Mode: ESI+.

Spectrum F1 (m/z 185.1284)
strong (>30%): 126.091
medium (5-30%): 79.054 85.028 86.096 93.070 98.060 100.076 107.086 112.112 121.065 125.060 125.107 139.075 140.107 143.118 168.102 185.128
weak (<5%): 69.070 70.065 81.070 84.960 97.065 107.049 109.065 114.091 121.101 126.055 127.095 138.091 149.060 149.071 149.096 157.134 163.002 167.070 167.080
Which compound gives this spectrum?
Composition C9H17N2O2+; not identified further. tR 1.6 min.
Peaks: m/z 79.054 C6H7+ | m/z 85.028 C4H5O2+ | m/z 86.096 C5H12N+ | m/z 93.070 C7H9+ | m/z 98.060 C5H8NO+ | m/z 100.076 C5H10NO+ | m/z 107.049 C7H7O+ | m/z 107.086 C8H11+ | m/z 112.112 C7H14N+ | m/z 121.065 C8H9O+ | m/z 125.060 C7H9O2+ | m/z 125.107 C7H13N2+ | m/z 126.091 C7H12NO+ | m/z 139.075 C8H11O2+ | m/z 140.107 C8H14NO+ | m/z 143.118 C7H15N2O+ | m/z 168.102 C9H14NO2+ | m/z 185.128 C9H17N2O2+ precursor

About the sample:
Source: Homo sapiens
Acquired on: Q Exactive
Study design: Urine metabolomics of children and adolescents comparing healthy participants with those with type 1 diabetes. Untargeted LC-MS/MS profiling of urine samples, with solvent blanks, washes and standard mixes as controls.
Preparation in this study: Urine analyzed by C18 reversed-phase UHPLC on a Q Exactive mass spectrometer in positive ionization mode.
Run details: clinical group: healthy; method: C18 RP-UHPLC positive mode, Q Exactive; material: urine
Data set: SEED Grants - - Urine
Keywords: GNPS, Urine, SEED Grants, Metabolomics
Accession: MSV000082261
